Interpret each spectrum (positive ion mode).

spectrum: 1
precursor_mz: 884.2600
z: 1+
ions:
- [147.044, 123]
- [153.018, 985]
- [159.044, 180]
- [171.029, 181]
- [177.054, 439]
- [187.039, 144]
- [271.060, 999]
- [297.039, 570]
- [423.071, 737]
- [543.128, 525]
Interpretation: C42H46NO20+; most likely C42H42O20 as [M+NH4]+. No structure assigned. Likely class: Flavonoids. (p = 0.98). CE 27.5.
Peaks: m/z 147.044 C9H7O2+; m/z 153.018 C7H5O4+; m/z 159.044 C10H7O2+; m/z 171.029 C7H7O5+; m/z 177.054 C10H9O3+; m/z 187.039 C11H7O3+; m/z 271.060 C15H11O5+; m/z 297.039 C16H9O6+; m/z 423.071 C22H15O9+; m/z 543.128 C30H23O10+

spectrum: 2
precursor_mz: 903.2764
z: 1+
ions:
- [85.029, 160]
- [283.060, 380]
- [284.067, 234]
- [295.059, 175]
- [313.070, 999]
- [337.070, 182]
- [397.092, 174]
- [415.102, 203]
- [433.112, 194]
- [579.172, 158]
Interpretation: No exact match. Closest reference: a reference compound, CC1OC(Oc2ccccc2-c2cc(=O)c3c(O)cc(O)c(C4OC(CO)C(O)C(O)C4O)c3o2)C(O)C(O)C1O ([M+H]+ 579.1708), shifted by +324.1056 (+C12H20O10). Formula C39H50O24, [M+H]+. Likely change: two hexoses added. Treat the relationship as a lead only. CE 27.5.
Peaks: m/z 85.029 C4H5O2+; m/z 283.060 C16H11O5+; m/z 284.067 C16H12O5+•; m/z 295.059 C17H11O5+; m/z 313.070 C17H13O6+; m/z 337.070 C19H13O6+; m/z 397.092 C21H17O8+; m/z 415.102 C21H19O9+; m/z 433.112 C21H21O10+; m/z 579.172 C27H31O14+

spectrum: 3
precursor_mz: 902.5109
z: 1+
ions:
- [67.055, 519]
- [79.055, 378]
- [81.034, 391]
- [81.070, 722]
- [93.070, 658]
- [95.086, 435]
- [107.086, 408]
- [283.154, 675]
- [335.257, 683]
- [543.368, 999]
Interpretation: C45H76NO17+; most likely C45H72O17 as [M+NH4]+. No structure assigned. (p = 0.93). CE 27.5.
Peaks: m/z 67.055 C5H7+; m/z 79.055 C6H7+; m/z 81.034 C5H5O+; m/z 81.070 C6H9+; m/z 93.070 C7H9+; m/z 95.086 C7H11+; m/z 107.086 C8H11+; m/z 283.154 C15H23O5+; m/z 543.368 C33H51O6+

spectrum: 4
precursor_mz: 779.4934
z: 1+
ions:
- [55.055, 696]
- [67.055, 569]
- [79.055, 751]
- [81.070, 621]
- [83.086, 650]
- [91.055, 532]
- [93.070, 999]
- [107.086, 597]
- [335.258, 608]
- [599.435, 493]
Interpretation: The ion is C43H71O12+. (p = 0.93). CE 27.5.
Peaks: m/z 55.055 C4H7+; m/z 67.055 C5H7+; m/z 79.055 C6H7+; m/z 81.070 C6H9+; m/z 83.086 C6H11+; m/z 91.055 C7H7+; m/z 93.070 C7H9+; m/z 107.086 C8H11+; m/z 335.258 C21H35O3+; m/z 599.435 C30H63O11+

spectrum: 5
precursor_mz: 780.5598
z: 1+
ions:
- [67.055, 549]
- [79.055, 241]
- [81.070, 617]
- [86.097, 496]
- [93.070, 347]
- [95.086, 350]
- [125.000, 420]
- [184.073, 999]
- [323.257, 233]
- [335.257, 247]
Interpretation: The ion is best explained as C44H78NO10+. CE 27.5.
Peaks: m/z 67.055 C5H7+; m/z 79.055 C6H7+; m/z 81.070 C6H9+; m/z 86.097 C5H12N+; m/z 93.070 C7H9+; m/z 95.086 C7H11+; m/z 184.073 C9H12O4+•; m/z 335.257 C21H35O3+

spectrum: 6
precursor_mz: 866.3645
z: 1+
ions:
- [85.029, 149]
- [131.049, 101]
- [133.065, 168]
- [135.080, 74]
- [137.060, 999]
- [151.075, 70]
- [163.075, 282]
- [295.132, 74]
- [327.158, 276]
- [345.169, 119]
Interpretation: C38H60NO21+; most likely C38H56O21 as [M+NH4]+. No structure assigned. Likely class: Lignan glycosides. (p = 0.99). CE 27.5.
Peaks: m/z 85.029 C4H5O2+; m/z 131.049 C9H7O+; m/z 133.065 C9H9O+; m/z 135.080 C9H11O+; m/z 137.060 C8H9O2+; m/z 151.075 C9H11O2+; m/z 163.075 C10H11O2+; m/z 295.132 C19H19O3+; m/z 327.158 C20H23O4+; m/z 345.169 C20H25O5+
Chance of each structure for C38H56O21 [M+NH4]+: 0.05 COc1cc(CC(COC2OC(CO)C(O)C(O)C2O)C(COC2OC(COC3OC(CO)C(O)C(O)C3O)C(O)C(O)C2O)Cc2ccc(O)c(OC)c2)ccc1O (in silico); 0.04 COc1cc(CC(COC2OC(CO)C(O)C(O)C2O)C(COC2OC(CO)C(OC3OC(CO)C(O)C(O)C3O)C(O)C2O)Cc2ccc(O)c(OC)c2)ccc1O (in silico); 0.03 COc1cc(CC(COC2OC(CO)C(O)C(O)C2O)C(COC2OC(CO)C(O)C(O)C2O)Cc2ccc(OC3OC(CO)C(O)C(O)C3O)c(OC)c2)ccc1O (in silico); 0.88 not listed

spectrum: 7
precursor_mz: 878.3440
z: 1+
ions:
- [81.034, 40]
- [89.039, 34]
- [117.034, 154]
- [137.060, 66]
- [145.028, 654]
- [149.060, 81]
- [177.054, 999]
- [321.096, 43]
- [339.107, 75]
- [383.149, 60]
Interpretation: C42H56NO19+; most likely C42H52O19 as [M+NH4]+. No structure assigned. (p = 0.98). CE 27.5.
Peaks: m/z 81.034 C5H5O+; m/z 117.034 C8H5O+; m/z 137.060 C8H9O2+; m/z 145.028 C9H5O2+; m/z 149.060 C9H9O2+; m/z 177.054 C10H9O3+; m/z 321.096 C16H17O7+; m/z 339.107 C16H19O8+; m/z 383.149 C22H23O6+

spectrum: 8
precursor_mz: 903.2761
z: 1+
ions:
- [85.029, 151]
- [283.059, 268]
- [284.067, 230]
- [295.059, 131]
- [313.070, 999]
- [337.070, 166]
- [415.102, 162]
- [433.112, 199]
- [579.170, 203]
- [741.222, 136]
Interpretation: Level 3: related to the [M+H]+ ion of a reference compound, CC1OC(Oc2ccccc2-c2cc(=O)c3c(O)cc(O)c(C4OC(CO)C(O)C(O)C4O)c3o2)C(O)C(O)C1O, with +C12H20O10 (+324.1056 Da). Likely C39H50O24, observed as [M+H]+. Suggests two hexoses added. The scaffold is a hypothesis. CE 27.5.
Peaks: m/z 85.029 C4H5O2+; m/z 283.059 C16H11O5+; m/z 284.067 C16H12O5+•; m/z 295.059 C17H11O5+; m/z 313.070 C17H13O6+; m/z 337.070 C19H13O6+; m/z 415.102 C21H19O9+; m/z 433.112 C21H21O10+; m/z 579.170 C27H31O14+

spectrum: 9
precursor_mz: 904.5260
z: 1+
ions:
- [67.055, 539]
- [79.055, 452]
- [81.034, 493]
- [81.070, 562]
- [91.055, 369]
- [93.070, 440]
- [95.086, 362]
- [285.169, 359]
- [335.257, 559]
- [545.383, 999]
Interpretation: C45H78NO17+; most likely C45H74O17 as [M+NH4]+. No structure assigned. (p = 0.97). CE 27.5.
Peaks: m/z 67.055 C5H7+; m/z 79.055 C6H7+; m/z 81.034 C5H5O+; m/z 81.070 C6H9+; m/z 91.055 C7H7+; m/z 93.070 C7H9+; m/z 95.086 C7H11+; m/z 285.169 C15H25O5+; m/z 335.257 C21H35O3+; m/z 545.383 C33H53O6+

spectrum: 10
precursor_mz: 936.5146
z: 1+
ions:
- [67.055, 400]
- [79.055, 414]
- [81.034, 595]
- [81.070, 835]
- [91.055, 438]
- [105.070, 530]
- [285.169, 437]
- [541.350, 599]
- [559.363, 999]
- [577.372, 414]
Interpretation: C45H78NO19+; most likely C45H74O19 as [M+NH4]+. No structure assigned. (p = 0.94). CE 27.5.
Peaks: m/z 67.055 C5H7+; m/z 79.055 C6H7+; m/z 81.034 C5H5O+; m/z 81.070 C6H9+; m/z 91.055 C7H7+; m/z 105.070 C8H9+; m/z 559.363 C33H51O7+; m/z 577.372 C33H53O8+

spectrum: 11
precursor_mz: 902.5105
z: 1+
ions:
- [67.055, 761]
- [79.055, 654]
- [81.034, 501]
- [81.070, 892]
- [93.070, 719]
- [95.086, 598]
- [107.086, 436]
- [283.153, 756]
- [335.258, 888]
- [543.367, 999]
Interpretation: C45H76NO17+; most likely C45H72O17 as [M+NH4]+. No structure assigned. (p = 0.93). CE 27.5.
Peaks: m/z 67.055 C5H7+; m/z 79.055 C6H7+; m/z 81.034 C5H5O+; m/z 81.070 C6H9+; m/z 93.070 C7H9+; m/z 95.086 C7H11+; m/z 107.086 C8H11+; m/z 283.153 C15H23O5+; m/z 335.258 C21H35O3+; m/z 543.367 C33H51O6+

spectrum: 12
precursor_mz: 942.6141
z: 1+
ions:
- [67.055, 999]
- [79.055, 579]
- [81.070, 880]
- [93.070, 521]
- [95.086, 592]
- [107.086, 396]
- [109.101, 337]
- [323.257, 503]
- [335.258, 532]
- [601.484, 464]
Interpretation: digalactosyldiacylglycerol; DGDG 17:2_18:3; C50H84O15; [M+NH4]+. CE 27.5.
Peaks: m/z 67.055 C5H7+; m/z 79.055 C6H7+; m/z 81.070 C6H9+; m/z 93.070 C7H9+; m/z 95.086 C7H11+; m/z 107.086 C8H11+; m/z 109.101 C8H13+; m/z 323.257 C20H35O3+; m/z 335.258 C21H35O3+; m/z 601.484 C38H65O5+

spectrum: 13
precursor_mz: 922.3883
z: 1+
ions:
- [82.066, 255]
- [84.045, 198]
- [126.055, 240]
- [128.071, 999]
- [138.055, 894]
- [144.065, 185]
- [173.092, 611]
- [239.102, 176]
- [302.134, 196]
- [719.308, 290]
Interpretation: C37H59N7O20, [M+H]+: (NAG)(anNAM)-AemA or an isomer (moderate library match). CC(=O)NC1C(OC2C3COC(O3)C(NC(C)=O)C2OC(C)C(=O)NC(C)C(=O)NC(CCC(=O)NC(CCCC(N)C(=O)O)C(=O)NC(C)C(=O)O)C(=O)O)OC(CO)C(O)C1O. CE 27.5.
Peaks: m/z 126.055 C6H8NO2+; m/z 128.071 C6H10NO2+; m/z 138.055 C7H8NO2+; m/z 144.065 C6H10NO3+; m/z 173.092 C7H13N2O3+; m/z 239.102 C11H15N2O4+; m/z 302.134 C12H20N3O6+

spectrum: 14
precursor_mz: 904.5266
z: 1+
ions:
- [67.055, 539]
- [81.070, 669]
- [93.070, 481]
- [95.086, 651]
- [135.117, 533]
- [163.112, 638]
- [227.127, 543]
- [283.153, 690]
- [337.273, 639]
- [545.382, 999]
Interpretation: C45H78NO17+; most likely C45H74O17 as [M+NH4]+. No structure assigned. (p = 0.95). CE 27.5.
Peaks: m/z 67.055 C5H7+; m/z 81.070 C6H9+; m/z 93.070 C7H9+; m/z 95.086 C7H11+; m/z 135.117 C10H15+; m/z 163.112 C11H15O+; m/z 227.127 C12H19O4+; m/z 283.153 C15H23O5+; m/z 337.273 C21H37O3+; m/z 545.382 C33H53O6+

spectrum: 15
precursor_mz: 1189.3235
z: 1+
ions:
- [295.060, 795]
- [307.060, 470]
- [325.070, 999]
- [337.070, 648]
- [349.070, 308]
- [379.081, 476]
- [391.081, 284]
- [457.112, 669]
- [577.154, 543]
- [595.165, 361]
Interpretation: The ion is C54H61O30+. (p = 0.99). CE 27.5.
Peaks: m/z 295.060 C17H11O5+; m/z 307.060 C18H11O5+; m/z 325.070 C18H13O6+; m/z 337.070 C19H13O6+; m/z 349.070 C20H13O6+; m/z 379.081 C21H15O7+; m/z 391.081 C22H15O7+; m/z 457.112 C23H21O10+

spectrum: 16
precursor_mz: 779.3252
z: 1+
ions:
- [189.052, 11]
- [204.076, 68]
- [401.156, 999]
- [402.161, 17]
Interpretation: The ion is C40H52NaO14+. (p = 0.98). CE 27.5.
Peaks: m/z 401.156 C20H26NaO7+

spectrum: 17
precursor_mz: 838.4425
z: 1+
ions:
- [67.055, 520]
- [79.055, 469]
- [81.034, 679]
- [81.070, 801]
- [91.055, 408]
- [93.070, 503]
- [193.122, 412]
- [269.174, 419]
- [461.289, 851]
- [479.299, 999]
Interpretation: C39H68NO18+; most likely C39H64O18 as [M+NH4]+. No structure assigned. (p = 0.93). CE 27.5.
Peaks: m/z 67.055 C5H7+; m/z 79.055 C6H7+; m/z 81.034 C5H5O+; m/z 81.070 C6H9+; m/z 91.055 C7H7+; m/z 93.070 C7H9+; m/z 193.122 C12H17O2+; m/z 269.174 C15H25O4+; m/z 461.289 C27H41O6+; m/z 479.299 C27H43O7+

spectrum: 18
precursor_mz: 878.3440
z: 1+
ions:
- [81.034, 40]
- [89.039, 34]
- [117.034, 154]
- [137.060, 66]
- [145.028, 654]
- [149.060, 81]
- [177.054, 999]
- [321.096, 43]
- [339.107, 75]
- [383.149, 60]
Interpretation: C42H56NO19+; most likely C42H52O19 as [M+NH4]+. No structure assigned. (p = 0.98). CE 27.5.
Peaks: m/z 81.034 C5H5O+; m/z 117.034 C8H5O+; m/z 137.060 C8H9O2+; m/z 145.028 C9H5O2+; m/z 149.060 C9H9O2+; m/z 177.054 C10H9O3+; m/z 321.096 C16H17O7+; m/z 339.107 C16H19O8+; m/z 383.149 C22H23O6+

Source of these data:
Study organism: Cycas revoluta
MS platform: Q Exactive
Project: Reference metabolome of Cycas revoluta, several tissues, redundant spectra removed
